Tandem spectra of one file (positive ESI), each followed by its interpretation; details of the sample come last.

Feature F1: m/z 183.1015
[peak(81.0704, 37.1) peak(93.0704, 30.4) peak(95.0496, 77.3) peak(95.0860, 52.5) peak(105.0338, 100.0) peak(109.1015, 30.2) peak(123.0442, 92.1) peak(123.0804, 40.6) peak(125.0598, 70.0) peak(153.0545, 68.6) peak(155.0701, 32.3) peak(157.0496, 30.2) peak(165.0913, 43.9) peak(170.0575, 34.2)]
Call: Likely formula C10H14O3 ([M+H]+, ion C10H15O3+). Retention 0.1 min.
Peak formulas, by exact mass: 165.0913 C10H13O2+ (H2O lost); 155.0701 C8H11O3+ (C2H4 lost); 153.0545 C8H9O3+ (C2H6 lost); 125.0598 C7H9O2+ (C3H6O lost); 123.0804 C8H11O+ (C2H4O2 lost); 123.0442 C7H7O2+ (C3H8O lost); 109.1015 C8H13+ (C2H2O3 lost); 105.0338 C7H5O+ (C3H10O2 lost); 95.0860 C7H11+ (C3H4O3 lost); 95.0496 C6H7O+ (C4H8O2 lost); 93.0704 C7H9+ (C3H6O3 lost); 81.0704 C6H9+

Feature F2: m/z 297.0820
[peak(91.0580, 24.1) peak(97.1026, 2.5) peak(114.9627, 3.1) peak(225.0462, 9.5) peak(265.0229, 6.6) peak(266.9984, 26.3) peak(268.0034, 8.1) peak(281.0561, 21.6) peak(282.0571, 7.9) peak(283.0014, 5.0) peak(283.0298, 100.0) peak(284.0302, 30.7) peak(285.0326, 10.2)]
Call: No annotation. Retention 0.1 min.

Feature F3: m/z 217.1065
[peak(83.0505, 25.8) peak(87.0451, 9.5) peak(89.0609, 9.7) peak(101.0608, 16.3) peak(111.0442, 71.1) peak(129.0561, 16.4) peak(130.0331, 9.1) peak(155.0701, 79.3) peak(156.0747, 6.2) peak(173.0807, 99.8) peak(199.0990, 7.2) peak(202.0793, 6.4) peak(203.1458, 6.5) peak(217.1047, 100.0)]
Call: No annotation. Retention 0.2 min.

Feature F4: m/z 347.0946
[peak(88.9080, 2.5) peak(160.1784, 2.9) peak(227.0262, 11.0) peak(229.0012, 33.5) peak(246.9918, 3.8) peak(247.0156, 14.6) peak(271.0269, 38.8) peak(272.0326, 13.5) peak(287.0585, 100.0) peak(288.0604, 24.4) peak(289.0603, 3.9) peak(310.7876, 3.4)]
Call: No confident match or formula. Retention 0.2 min.

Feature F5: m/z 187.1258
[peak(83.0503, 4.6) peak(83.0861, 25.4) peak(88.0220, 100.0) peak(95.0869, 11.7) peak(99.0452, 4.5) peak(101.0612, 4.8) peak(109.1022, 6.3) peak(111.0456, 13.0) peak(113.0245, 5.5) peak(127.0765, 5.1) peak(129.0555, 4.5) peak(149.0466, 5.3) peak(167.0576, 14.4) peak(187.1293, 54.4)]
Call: No confident match or formula. Retention 0.2 min.

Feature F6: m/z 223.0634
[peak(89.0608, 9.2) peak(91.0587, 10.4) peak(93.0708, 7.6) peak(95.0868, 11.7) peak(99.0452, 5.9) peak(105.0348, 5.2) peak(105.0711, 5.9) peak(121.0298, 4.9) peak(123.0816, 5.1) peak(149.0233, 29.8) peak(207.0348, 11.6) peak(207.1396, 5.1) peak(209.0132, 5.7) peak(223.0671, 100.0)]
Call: Unassigned. Retention 0.2 min.

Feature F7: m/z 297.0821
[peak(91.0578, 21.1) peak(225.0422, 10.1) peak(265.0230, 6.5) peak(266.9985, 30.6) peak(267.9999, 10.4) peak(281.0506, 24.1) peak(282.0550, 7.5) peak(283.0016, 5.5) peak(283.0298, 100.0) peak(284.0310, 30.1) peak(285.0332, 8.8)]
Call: Unassigned. Retention 0.2 min.

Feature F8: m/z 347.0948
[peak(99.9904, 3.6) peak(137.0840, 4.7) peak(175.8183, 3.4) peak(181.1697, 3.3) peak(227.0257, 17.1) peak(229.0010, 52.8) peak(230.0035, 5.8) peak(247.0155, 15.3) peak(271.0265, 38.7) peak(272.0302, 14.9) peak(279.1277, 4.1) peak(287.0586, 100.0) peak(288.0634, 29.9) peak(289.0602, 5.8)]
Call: No annotation. Retention 0.3 min.

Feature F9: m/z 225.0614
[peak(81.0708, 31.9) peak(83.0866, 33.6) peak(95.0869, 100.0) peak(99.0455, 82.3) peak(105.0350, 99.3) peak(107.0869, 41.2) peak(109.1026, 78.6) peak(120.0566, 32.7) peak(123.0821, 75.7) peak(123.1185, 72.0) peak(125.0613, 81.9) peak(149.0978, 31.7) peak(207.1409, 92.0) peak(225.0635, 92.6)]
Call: No confident match or formula. Retention 0.3 min.

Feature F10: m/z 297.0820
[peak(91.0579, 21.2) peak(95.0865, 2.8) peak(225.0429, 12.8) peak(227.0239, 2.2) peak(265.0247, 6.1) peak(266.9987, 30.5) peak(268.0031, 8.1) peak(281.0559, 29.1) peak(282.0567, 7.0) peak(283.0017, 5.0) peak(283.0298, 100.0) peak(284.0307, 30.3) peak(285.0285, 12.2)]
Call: Unassigned. Retention 0.3 min.

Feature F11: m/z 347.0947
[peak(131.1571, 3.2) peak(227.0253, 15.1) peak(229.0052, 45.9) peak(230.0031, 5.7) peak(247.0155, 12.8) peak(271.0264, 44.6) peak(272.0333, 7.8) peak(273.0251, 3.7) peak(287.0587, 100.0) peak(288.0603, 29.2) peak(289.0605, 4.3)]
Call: No annotation. Retention 0.4 min.

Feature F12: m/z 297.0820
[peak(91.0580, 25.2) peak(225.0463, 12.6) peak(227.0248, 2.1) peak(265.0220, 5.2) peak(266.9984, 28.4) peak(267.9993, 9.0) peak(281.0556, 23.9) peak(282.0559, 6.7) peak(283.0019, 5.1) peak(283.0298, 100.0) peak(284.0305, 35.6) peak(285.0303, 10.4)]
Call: No confident match or formula. Retention 0.4 min.

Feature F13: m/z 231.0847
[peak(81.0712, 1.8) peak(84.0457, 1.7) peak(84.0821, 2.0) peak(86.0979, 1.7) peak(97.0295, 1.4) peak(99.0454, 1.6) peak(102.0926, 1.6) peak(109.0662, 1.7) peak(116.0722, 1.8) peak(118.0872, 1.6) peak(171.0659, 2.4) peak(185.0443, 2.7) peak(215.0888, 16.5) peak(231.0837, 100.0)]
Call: Unassigned. Retention 0.5 min.

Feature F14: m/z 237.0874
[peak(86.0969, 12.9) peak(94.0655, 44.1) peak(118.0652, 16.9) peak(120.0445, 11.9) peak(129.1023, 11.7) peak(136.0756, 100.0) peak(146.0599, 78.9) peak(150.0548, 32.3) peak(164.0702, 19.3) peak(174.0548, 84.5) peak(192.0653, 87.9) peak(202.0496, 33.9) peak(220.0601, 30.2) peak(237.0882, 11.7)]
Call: [M+H]+ of Formylkynurenine (C11H12N2O4); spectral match. NC(CC(=O)c1ccccc1NC=O)C(=O)O Isomers are not excluded. Compound class: Organooxygen compounds. Retention 0.6 min.
Peak formulas, by exact mass: 237.0882 C11H13N2O4+ precursor; 220.0601 C11H10NO4+ (NH3 lost); 202.0496 C11H8NO3+ (H2O + NH3 lost); 192.0653 C10H10NO3+ (CH3NO lost); 174.0548 C10H8NO2+ (CH5NO2 lost); 164.0702 C9H10NO2+ from *CC(=O)c1ccccc1NC=O; 150.0548 C8H8NO2+ from *C(=O)c1ccccc1NC=O; 146.0599 C9H8NO+ (C2H5NO3 lost); 136.0756 C8H10NO+; 120.0445 C7H6NO+ from *c1ccccc1NC=O; 118.0652 C8H8N+; 94.0655 C6H8N+

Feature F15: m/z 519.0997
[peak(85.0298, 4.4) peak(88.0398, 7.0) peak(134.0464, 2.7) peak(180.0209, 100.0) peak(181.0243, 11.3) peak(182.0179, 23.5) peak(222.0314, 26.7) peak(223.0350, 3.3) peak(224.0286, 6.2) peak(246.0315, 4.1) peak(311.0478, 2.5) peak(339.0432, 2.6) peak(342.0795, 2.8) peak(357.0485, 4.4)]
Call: No confident match or formula. Retention 0.6 min.

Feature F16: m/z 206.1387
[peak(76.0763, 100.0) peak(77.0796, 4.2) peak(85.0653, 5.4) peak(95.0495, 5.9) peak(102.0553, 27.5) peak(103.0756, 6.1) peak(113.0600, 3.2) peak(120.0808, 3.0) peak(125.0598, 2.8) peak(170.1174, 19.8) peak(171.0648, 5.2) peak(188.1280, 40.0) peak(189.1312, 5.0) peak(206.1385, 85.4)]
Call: Neutral formula C9H19NO4 ([M+H]+); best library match Dexpanthenol, SMILES CC(C)(CO)C(O)C(=O)NCCCO. No standard was run, so an isomer is possible. Class: Lipids and lipid-like molecules > Fatty Acyls. Retention 0.7 min.
Peak formulas, by exact mass: 206.1385 C9H20NO4+ precursor; 188.1280 C9H18NO3+ (H2O lost); 170.1174 C9H16NO2+ (2 H2O lost); 113.0600 C6H9O2+ (C3H11NO2 lost); 103.0756 C5H11O2+ from *C(O)C(C)(C)CO; 102.0553 C4H8NO2+ from *C(=O)NCCCO; 95.0495 C6H7O+; 85.0653 C5H9O+; 76.0763 C3H10NO+

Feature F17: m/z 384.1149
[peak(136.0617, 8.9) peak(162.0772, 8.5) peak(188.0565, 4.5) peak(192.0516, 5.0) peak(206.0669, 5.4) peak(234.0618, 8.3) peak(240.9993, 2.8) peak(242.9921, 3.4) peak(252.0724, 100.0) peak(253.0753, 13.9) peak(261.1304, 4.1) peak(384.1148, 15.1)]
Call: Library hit: S-N6-succinyladenosine; C14H17N5O8; [M+H]+; OC1C(O)C(CO)OC1n1cnc2c(NC(CC(=O)O)C(=O)O)ncnc21. Compound class: Nucleosides, nucleotides, and analogues / Purine nucleosides. Retention 0.7 min.
Peak formulas, by exact mass: 384.1148 C14H18N5O8+ precursor; 136.0617 C5H6N5+ protonated adenine

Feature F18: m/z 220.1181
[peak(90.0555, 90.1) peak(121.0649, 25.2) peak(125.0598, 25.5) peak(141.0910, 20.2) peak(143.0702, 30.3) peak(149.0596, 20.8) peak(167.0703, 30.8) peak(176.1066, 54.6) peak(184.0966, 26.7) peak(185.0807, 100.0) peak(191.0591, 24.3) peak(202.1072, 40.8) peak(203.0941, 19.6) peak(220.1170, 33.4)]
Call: Likely formula C9H17NO5 ([M+H]+, ion C9H18NO5+). Retention 0.7 min.
Possible structures for C9H17NO5 [M+H]+ (probability): pantothenic acid, CC(C)(CO)C(O)C(=O)NCCC(=O)O, p=0.46; 2-[(2,4-dihydroxy-3,3-dimethylbutanoyl)amino]propanoic acid, CC(NC(=O)C(O)C(C)(C)CO)C(=O)O, p=0.04; CC(C)(CO)C(O)C(=O)OCCC(N)=O, p=0.03; none of these, p=0.47
Peak formulas, by exact mass: 220.1170 C9H18NO5+ precursor; 202.1072 C9H16NO4+ (H2O lost); 185.0807 C9H13O4+ (H2O + NH3 lost); 184.0966 C9H14NO3+ (2 H2O lost); 167.0703 C9H11O3+ (2 H2O + NH3 lost); 149.0596 C9H9O2+ (H9NO3 lost); 143.0702 C7H11O3+ (C2H7NO2 lost); 141.0910 C8H13O2+ (CH5NO3 lost); 125.0598 C7H9O2+ (C2H9NO3 lost); 121.0649 C8H9O+ (CH9NO4 lost); 90.0555 C3H8NO2+

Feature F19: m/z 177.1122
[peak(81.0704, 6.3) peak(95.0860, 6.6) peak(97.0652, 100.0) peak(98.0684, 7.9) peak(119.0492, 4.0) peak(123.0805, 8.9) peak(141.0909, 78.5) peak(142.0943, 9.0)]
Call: Likely formula C8H16O4 ([M+H]+, ion C8H17O4+). Retention 0.8 min.
Possible structures for C8H16O4 [M+H]+ (probability): CC(O)C1(O)CCC(O)OC1C (in silico), p=0.18; 2,3-Dihydropyrenophorolic acid, CC(O)CCC(O)CCC(=O)O, p=0.04; none of these, p=0.78
Peak formulas, by exact mass: 141.0909 C8H13O2+ (2 H2O lost); 123.0805 C8H11O+ (3 H2O lost); 97.0652 C6H9O+ (C2H8O3 lost); 95.0860 C7H11+ (CH6O4 lost); 81.0704 C6H9+ (C2H8O4 lost)

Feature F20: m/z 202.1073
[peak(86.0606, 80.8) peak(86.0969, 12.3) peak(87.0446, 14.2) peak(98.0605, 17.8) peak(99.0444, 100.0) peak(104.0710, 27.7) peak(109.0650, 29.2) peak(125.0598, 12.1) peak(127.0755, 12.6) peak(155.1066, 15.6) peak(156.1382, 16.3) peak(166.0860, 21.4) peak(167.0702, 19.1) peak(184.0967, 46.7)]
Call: The ion is C9H16NO4+. Retention 0.8 min.
Peak formulas, by exact mass: 184.0967 C9H14NO3+ (H2O lost); 167.0702 C9H11O3+ (H2O + NH3 lost); 166.0860 C9H12NO2+ (2 H2O lost); 127.0755 C7H11O2+ (C2H5NO2 lost); 125.0598 C7H9O2+ (C2H7NO2 lost); 109.0650 C7H9O+ (C2H7NO3 lost); 104.0710 C4H10NO2+ (C5H6O2 lost); 99.0444 C5H7O2+; 98.0605 C5H8NO+; 87.0446 C4H7O2+; 86.0969 C5H12N+; 86.0606 C4H8NO+

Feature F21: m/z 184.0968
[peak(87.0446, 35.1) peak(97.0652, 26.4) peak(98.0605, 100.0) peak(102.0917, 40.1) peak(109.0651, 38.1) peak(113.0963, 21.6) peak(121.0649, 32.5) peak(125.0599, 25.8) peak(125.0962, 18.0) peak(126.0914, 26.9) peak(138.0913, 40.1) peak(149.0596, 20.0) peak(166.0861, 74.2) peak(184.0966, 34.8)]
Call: The ion is C9H14NO3+. Retention 0.8 min.
Peak formulas, by exact mass: 184.0966 C9H14NO3+ precursor; 166.0861 C9H12NO2+ (H2O lost); 149.0596 C9H9O2+ (H2O + NH3 lost); 138.0913 C8H12NO+ (CH2O2 lost); 126.0914 C7H12NO+ (C2H2O2 lost); 125.0962 C8H13O+ (CHNO2 lost); 125.0599 C7H9O2+ (C2H5NO lost); 121.0649 C8H9O+ (CH5NO2 lost); 113.0963 C7H13O+ (C2HNO2 lost); 109.0651 C7H9O+ (C2H5NO2 lost); 102.0917 C5H12NO+ (C4H2O2 lost); 98.0605 C5H8NO+ (C4H6O2 lost); 97.0652 C6H9O+ (C3H5NO2 lost); 87.0446 C4H7O2+ (C5H7NO lost)

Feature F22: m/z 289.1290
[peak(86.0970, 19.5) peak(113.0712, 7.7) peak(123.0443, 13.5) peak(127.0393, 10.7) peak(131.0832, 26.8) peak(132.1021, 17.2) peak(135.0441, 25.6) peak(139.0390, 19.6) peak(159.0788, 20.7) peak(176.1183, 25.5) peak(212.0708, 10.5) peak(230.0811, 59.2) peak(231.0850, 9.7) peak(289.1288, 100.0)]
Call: The ion is C14H17N4O3+. Retention 0.8 min.
Peak formulas, by exact mass: 289.1288 C14H17N4O3+ precursor; 230.0811 C13H12NO3+ (CH5N3 lost); 212.0708 C13H10NO2+ (CH7N3O lost); 176.1183 C10H14N3+; 159.0788 C9H9N3+•; 139.0390 C7H7O3+; 135.0441 C8H7O2+; 127.0393 C6H7O3+; 123.0443 C7H7O2+; 113.0712 C5H9N2O+; 86.0970 C5H12N+

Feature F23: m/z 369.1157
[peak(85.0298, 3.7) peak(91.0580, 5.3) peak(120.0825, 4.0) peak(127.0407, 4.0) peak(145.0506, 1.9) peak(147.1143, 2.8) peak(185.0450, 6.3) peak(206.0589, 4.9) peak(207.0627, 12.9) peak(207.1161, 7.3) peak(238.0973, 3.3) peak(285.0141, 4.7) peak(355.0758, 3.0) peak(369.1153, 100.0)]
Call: Unassigned. Retention 0.8 min.

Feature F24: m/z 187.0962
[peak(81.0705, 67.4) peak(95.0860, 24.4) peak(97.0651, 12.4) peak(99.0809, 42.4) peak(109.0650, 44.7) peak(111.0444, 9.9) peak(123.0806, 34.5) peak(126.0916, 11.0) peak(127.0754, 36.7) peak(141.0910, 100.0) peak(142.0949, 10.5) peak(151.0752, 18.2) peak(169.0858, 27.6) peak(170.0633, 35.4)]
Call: The ion is C9H15O4+. Retention 0.9 min.
Peak formulas, by exact mass: 169.0858 C9H13O3+ (H2O lost); 151.0752 C9H11O2+ (2 H2O lost); 141.0910 C8H13O2+ (CH2O2 lost); 127.0754 C7H11O2+ (C2H4O2 lost); 123.0806 C8H11O+ (CH2O2 + H2O lost); 111.0444 C6H7O2+ (C3H8O2 lost); 109.0650 C7H9O+ (C2H6O3 lost); 99.0809 C6H11O+ (C3H4O3 lost); 97.0651 C6H9O+ (C3H6O3 lost); 95.0860 C7H11+ (C2H4O4 lost); 81.0705 C6H9+

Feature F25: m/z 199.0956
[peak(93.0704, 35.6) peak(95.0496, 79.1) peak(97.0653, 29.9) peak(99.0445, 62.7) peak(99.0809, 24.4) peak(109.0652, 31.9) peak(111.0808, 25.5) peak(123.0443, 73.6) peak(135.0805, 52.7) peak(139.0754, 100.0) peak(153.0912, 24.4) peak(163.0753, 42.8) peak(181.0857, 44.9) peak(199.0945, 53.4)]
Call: No confident match or formula. Retention 0.9 min.

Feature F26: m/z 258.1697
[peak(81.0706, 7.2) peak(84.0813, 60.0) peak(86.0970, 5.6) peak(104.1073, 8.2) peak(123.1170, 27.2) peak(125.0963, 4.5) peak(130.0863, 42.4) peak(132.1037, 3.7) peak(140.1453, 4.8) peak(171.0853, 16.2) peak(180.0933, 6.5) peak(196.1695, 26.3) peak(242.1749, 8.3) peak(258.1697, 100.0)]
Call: Ion formula probably C13H24NO4+. Retention 0.9 min.
Peak formulas, by exact mass: 258.1697 C13H24NO4+ precursor; 196.1695 C12H22NO+ (CH2O3 lost); 130.0863 C6H12NO2+; 125.0963 C8H13O+; 123.1170 C9H15+; 104.1073 C5H14NO+; 86.0970 C5H12N+; 84.0813 C5H10N+; 81.0706 C6H9+

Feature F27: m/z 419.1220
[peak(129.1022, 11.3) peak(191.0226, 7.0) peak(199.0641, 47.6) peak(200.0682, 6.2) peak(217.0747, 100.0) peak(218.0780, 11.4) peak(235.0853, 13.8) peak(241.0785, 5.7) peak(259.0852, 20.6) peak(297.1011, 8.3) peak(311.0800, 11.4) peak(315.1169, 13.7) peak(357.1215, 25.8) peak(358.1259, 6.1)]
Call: Unknown. Retention 1.0 min.

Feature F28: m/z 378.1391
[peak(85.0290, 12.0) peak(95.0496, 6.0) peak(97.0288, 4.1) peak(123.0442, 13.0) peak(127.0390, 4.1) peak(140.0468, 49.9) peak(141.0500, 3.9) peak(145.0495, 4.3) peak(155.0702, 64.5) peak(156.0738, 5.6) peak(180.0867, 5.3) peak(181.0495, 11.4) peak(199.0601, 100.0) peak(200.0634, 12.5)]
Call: [M+NH4]+ of C15H20O10: Glucosyringic acid, COc1cc(C(=O)O)cc(OC)c1OC1OC(CO)C(O)C(O)C1O, or an isomer much like it. Likely class: Tannins. Retention 1.0 min.
Possible structures for C15H20O10 [M+NH4]+ (probability): Glucosyringic acid, COc1cc(C(=O)O)cc(OC)c1OC1OC(CO)C(O)C(O)C1O, p=0.40; Benzoic acid + 1O, 2MeO, O-Hex, COc1cc(C(=O)OC2OC(CO)C(O)C(O)C2O)cc(OC)c1O, p=0.12; none of these, p=0.48
Peak formulas, by exact mass: 199.0601 C9H11O5+; 181.0495 C9H9O4+; 180.0867 C6H14NO5+; 155.0702 C8H11O3+; 145.0495 C6H9O4+; 140.0468 C7H8O3+•; 127.0390 C6H7O3+; 123.0442 C7H7O2+; 97.0288 C5H5O2+; 95.0496 C6H7O+; 85.0290 C4H5O2+

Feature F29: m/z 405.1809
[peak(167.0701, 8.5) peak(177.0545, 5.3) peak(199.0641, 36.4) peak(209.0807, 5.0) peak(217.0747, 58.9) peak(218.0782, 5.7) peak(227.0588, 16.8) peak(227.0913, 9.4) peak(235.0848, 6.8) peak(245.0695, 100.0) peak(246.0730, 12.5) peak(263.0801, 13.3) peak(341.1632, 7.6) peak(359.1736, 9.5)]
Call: No confident match or formula. Retention 1.0 min.

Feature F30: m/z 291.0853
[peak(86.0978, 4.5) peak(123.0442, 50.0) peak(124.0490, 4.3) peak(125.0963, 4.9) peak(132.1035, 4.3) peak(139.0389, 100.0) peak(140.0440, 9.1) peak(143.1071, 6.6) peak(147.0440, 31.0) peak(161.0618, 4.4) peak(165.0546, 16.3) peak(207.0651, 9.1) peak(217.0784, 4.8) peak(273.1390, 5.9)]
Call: [M+H]+ of C15H14O6. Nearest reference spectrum epicatechin, Oc1cc(O)c2c(c1)OC(c1ccc(O)c(O)c1)C(O)C2; the fit is partial, so an isomer is as likely. Alternative with the same formula: 3`,4,4`,5,7-Pentahydroxyflavan (Oc1cc(O)c2c(c1)OC(c1ccc(O)c(O)c1)CC2O). Compound class: Phenylpropanoids and polyketides / Flavonoids. Retention 1.0 min.
Peak formulas, by exact mass: 207.0651 C11H11O4+ (C4H4O2 lost); 165.0546 C9H9O3+; 147.0440 C9H7O2+; 139.0389 C7H7O3+; 123.0442 C7H7O2+

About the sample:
Listed for the study as a whole: Homo sapiens, environmental samples
Instrument: Orbitrap (Q-Exactive)
Preparation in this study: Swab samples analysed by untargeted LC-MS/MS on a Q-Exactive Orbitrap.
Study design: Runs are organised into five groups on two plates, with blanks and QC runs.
This injection: material: swab
